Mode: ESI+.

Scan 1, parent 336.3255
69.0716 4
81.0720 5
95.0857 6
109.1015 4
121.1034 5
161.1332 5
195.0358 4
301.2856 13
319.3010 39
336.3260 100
Ion formula C22H42NO+; adduct and structure open. (p = 0.95). Elutes at 4.3 min.
Assigned peaks: 95.0857 C7H11+; 109.1015 C8H13+; 161.1332 C12H17+; 319.3010 C22H39O+ loss of NH3; 336.3260 precursor

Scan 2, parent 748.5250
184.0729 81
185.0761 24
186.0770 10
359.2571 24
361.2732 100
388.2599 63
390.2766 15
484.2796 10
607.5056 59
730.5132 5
Ion formula C43H75NO7P+; adduct and structure open. (p = 0.99). Elutes at 6.4 min.
Assigned peaks: 184.0729 C5H15NO4P+; 359.2571 C23H35O3+; 361.2732 C23H37O3+; 388.2599 C20H39NO4P+; 390.2766 C20H41NO4P+; 484.2796 C25H43NO6P+; 730.5132 C43H73NO6P+ loss of H2O

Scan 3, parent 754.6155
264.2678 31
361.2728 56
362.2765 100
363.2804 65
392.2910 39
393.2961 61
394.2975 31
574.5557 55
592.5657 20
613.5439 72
Head-group and chain ions give hexosylceramide: HexCer 18:1;O2/20:1, C44H83NO8, [M+H]+. Double-bond positions are not determined. Elutes at 7.3 min.
Assigned peaks: 264.2678 C18H34N+; 361.2728 C23H37O3+; 392.2910 C24H40O4+•; 394.2975 C23H40NO4+; 574.5557 C38H72NO2+; 592.5657 C38H74NO3+; 613.5439 C37H73O6+

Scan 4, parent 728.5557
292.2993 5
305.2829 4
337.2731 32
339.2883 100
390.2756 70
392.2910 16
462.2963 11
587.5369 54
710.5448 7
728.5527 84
[M+H]+ of C41H78NO7P. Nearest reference: PE O-36:3; the fit is partial. Only the total of carbons and double bonds is known. Elutes at 7.4 min.
Assigned peaks: 292.2993 C20H38N+; 305.2829 C21H37O+; 339.2883 C21H39O3+; 390.2756 C20H41NO4P+; 462.2963 C23H45NO6P+; 587.5369 C39H71O3+; 710.5448 C41H77NO6P+ loss of H2O; 728.5527 precursor

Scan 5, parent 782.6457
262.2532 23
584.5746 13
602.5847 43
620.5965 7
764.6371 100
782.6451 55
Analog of HexCer 42:2;O2; mass difference -28.0313, -C2H4. Likely C46H87NO8, observed as [M+H]+. Reads as C2H4 fewer (chain two carbons shorter). The scaffold is a hypothesis. Elutes at 7.6 min.
Assigned peaks: 262.2532 C18H32N+; 602.5847 C40H76NO2+; 764.6371 C46H86NO7+ loss of H2O; 782.6451 precursor

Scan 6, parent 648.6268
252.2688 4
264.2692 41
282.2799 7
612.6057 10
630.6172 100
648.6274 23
Lipid: Cer 18:1;O2/24:1 (C42H81NO3, [M+H]+). Elutes at 8.6 min.
Assigned peaks: 264.2692 C18H34N+; 282.2799 C18H36NO+; 612.6057 C42H78NO+ loss of 2 H2O; 630.6172 C42H80NO2+ loss of H2O; 648.6274 precursor

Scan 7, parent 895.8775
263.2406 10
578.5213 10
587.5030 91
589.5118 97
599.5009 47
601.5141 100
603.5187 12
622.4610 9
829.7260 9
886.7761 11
No confident match or formula. Elutes at 10.3 min.

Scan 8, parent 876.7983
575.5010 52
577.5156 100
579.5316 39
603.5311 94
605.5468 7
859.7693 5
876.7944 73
Lipid: TG 52:2 (C55H102O6, [M+NH4]+). Only the total of carbons and double bonds is known. Elutes at 10.8 min.
Assigned peaks: 575.5010 C37H67O4+; 579.5316 C37H71O4+; 876.7944 precursor

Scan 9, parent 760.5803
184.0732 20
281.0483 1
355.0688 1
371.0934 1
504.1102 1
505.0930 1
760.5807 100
Lipid: PC 34:1 (C42H82NO8P, [M+H]+). Elutes at 13.6 min.
Assigned peaks: 184.0732 C5H15NO4P+; 760.5807 precursor

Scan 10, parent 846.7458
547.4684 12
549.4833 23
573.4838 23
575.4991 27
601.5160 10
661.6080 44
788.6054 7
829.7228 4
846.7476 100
[M+NH4]+ of TG 50:3, C53H96O6 (rule-based lipid annotation). Only the total of carbons and double bonds is known. Elutes at 13.7 min.
Assigned peaks: 601.5160 C39H69O4+; 846.7476 precursor

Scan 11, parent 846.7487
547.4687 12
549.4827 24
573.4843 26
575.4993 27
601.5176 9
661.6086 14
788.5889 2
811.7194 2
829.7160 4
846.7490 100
Level 3: TG 50:3 | C53H96O6 | [M+NH4]+. Elutes at 13.8 min.
Assigned peaks: 601.5176 C39H69O4+; 811.7194 C53H95O5+ loss of H2O + NH3; 846.7490 precursor

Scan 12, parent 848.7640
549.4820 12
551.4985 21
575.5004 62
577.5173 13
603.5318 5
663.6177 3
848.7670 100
Likely formula C53H98O6 ([M+NH4]+, ion C53H102NO6+). Class: Glycerolipids. (p = 1.00). Elutes at 13.9 min.
Assigned peaks: 575.5004 C37H67O4+; 577.5173 C37H69O4+; 603.5318 C39H71O4+; 848.7670 precursor

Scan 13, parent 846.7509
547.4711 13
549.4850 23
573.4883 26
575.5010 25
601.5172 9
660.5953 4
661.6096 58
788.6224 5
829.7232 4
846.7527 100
triacylglycerol; TG 50:3; C53H96O6; [M+NH4]+. Elutes at 14.2 min.
Assigned peaks: 547.4711 C35H63O4+; 549.4850 C35H65O4+; 573.4883 C37H65O4+; 575.5010 C37H67O4+; 601.5172 C39H69O4+; 660.5953 C42H78NO4+; 661.6096 C43H81O4+; 829.7232 C53H97O6+ loss of NH3; 846.7527 precursor

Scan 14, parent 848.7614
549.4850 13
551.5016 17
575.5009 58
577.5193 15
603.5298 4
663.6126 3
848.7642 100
Level 3: TG 50:2 | C53H98O6 | [M+NH4]+. Only the total of carbons and double bonds is known. Elutes at 14.2 min.
Assigned peaks: 549.4850 C35H65O4+; 551.5016 C35H67O4+; 575.5009 C37H67O4+; 577.5193 C37H69O4+; 848.7642 precursor

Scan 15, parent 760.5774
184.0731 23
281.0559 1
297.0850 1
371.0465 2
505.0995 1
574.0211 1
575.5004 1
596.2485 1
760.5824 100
Level 3: PC 34:1 | C42H82NO8P | [M+H]+. Sum composition; the individual chains are not resolved. Elutes at 14.4 min.
Assigned peaks: 184.0731 C5H15NO4P+; 281.0559 C13H14O5P+; 575.5004 C37H67O4+; 760.5824 precursor

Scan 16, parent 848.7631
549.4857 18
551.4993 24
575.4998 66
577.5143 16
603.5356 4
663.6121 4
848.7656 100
[M+NH4]+ of TG 50:2, C53H98O6 (rule-based lipid annotation). Only the total of carbons and double bonds is known. Elutes at 14.8 min.
Assigned peaks: 549.4857 C35H65O4+; 603.5356 C39H71O4+; 848.7656 precursor

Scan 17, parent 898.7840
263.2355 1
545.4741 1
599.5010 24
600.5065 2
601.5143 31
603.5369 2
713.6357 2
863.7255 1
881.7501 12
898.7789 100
Level 4: C57H104NO6+. Elutes at 14.9 min.
Assigned peaks: 599.5010 C39H67O4+; 603.5369 C39H71O4+; 898.7789 precursor

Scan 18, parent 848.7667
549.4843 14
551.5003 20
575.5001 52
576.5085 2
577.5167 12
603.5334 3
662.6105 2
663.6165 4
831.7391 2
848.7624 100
[M+NH4]+ of TG 50:2, C53H98O6 (rule-based lipid annotation). Sum composition; the individual chains are not resolved. Elutes at 15.3 min.
Assigned peaks: 551.5003 C35H67O4+; 575.5001 C37H67O4+; 577.5167 C37H69O4+; 603.5334 C39H71O4+; 662.6105 C42H80NO4+; 848.7624 precursor

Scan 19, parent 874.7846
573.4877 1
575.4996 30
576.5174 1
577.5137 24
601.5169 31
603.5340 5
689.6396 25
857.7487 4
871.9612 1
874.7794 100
[M+NH4]+ of TG 52:3, C55H100O6 (rule-based lipid annotation). Elutes at 15.3 min.
Assigned peaks: 573.4877 C37H65O4+; 576.5174 C33H70NO6+; 601.5169 C39H69O4+; 603.5340 C39H71O4+; 874.7794 precursor

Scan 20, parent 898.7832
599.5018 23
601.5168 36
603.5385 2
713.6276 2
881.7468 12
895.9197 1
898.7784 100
The ion is best explained as C57H104NO6+. Elutes at 15.3 min.
Assigned peaks: 599.5018 C39H67O4+; 601.5168 C39H69O4+; 603.5385 C39H71O4+; 898.7784 precursor

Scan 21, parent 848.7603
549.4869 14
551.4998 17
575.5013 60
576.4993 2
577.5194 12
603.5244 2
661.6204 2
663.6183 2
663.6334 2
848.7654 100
Likely formula C53H98O6 ([M+NH4]+, ion C53H102NO6+). Class: Glycerolipids. (p = 0.99). Elutes at 15.6 min.
Assigned peaks: 549.4869 C35H65O4+; 575.5013 C37H67O4+; 577.5194 C37H69O4+; 848.7654 precursor

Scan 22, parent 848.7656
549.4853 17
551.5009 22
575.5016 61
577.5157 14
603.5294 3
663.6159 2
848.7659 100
Level 3: TG 50:2 | C53H98O6 | [M+NH4]+. Sum composition; the individual chains are not resolved. Elutes at 16.4 min.
Assigned peaks: 549.4853 C35H65O4+; 551.5009 C35H67O4+; 575.5016 C37H67O4+; 848.7659 precursor

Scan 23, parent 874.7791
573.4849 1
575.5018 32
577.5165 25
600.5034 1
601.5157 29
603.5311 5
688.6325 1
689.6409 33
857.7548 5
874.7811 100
Level 3: TG 52:3 | C55H100O6 | [M+NH4]+. Elutes at 16.6 min.
Assigned peaks: 575.5018 C37H67O4+; 577.5165 C37H69O4+; 601.5157 C39H69O4+; 689.6409 C45H85O4+; 857.7548 C55H101O6+ loss of NH3; 874.7811 precursor

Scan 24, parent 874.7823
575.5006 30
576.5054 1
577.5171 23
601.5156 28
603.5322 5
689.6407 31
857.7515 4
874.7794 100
Level 3: TG 52:3 | C55H100O6 | [M+NH4]+. Only the total of carbons and double bonds is known. Elutes at 16.8 min.
Assigned peaks: 575.5006 C37H67O4+; 577.5171 C37H69O4+; 601.5156 C39H69O4+; 603.5322 C39H71O4+; 689.6407 C45H85O4+; 874.7794 precursor

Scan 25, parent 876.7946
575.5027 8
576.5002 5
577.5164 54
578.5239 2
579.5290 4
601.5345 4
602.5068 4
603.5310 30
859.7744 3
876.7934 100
[M+NH4]+ of TG 52:2, C55H102O6 (rule-based lipid annotation). Elutes at 17.1 min.
Assigned peaks: 575.5027 C37H67O4+; 576.5002 C36H66NO4+; 577.5164 C37H69O4+; 859.7744 C55H103O6+ loss of NH3; 876.7934 precursor

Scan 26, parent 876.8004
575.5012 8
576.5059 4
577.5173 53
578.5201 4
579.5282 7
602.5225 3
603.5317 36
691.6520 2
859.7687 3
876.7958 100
triacylglycerol; TG 52:2; C55H102O6; [M+NH4]+. Only the total of carbons and double bonds is known. Elutes at 17.4 min.
Assigned peaks: 575.5012 C37H67O4+; 577.5173 C37H69O4+; 603.5317 C39H71O4+; 876.7958 precursor

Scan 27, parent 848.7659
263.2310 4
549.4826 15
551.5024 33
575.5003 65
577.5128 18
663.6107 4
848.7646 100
triacylglycerol; TG 50:2; C53H98O6; [M+NH4]+. Sum composition; the individual chains are not resolved. Elutes at 17.5 min.
Assigned peaks: 551.5024 C35H67O4+; 575.5003 C37H67O4+; 848.7646 precursor

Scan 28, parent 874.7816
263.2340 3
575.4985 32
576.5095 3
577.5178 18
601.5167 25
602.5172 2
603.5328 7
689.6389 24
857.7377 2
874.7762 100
triacylglycerol; TG 52:3; C55H100O6; [M+NH4]+. Elutes at 17.5 min.
Assigned peaks: 577.5178 C37H69O4+; 601.5167 C39H69O4+; 603.5328 C39H71O4+

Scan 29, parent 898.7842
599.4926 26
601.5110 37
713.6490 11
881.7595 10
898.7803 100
Ion formula C57H104NO6+; adduct and structure open. Class: Glycerolipids. (p = 0.97). Elutes at 17.5 min.
Assigned peaks: 599.4926 C38H65NO4+•; 601.5110 C38H67NO4+•; 713.6490 C47H85O4+; 881.7595 C57H101O6+ loss of NH3; 898.7803 precursor

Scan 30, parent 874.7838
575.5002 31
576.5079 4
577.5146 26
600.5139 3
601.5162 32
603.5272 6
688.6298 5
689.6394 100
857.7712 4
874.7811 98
[M+NH4]+ of TG 52:3, C55H100O6 (rule-based lipid annotation). Sum composition; the individual chains are not resolved. Elutes at 18.2 min.
Assigned peaks: 575.5002 C37H67O4+; 601.5162 C39H69O4+; 874.7811 precursor

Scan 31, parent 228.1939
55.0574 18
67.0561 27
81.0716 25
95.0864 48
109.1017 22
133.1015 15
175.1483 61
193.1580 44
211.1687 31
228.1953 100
Ion formula C13H26NO2+; adduct and structure open. Class: Fatty Acyls. (p = 1.00). Elutes at 18.4 min.
Assigned peaks: 95.0864 C7H11+; 109.1017 C8H13+; 133.1015 C10H13+ loss of C3H13NO2; 175.1483 C13H19+ loss of 2 H2O + NH3; 193.1580 C13H21O+ loss of H2O + NH3; 211.1687 C13H23O2+ loss of NH3; 228.1953 precursor

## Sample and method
Sample origin: Mus musculus
Material: Sciatic Nerve
Genotype: db/db diabetic
Method: positive ion mode
Health: diabetic
Project: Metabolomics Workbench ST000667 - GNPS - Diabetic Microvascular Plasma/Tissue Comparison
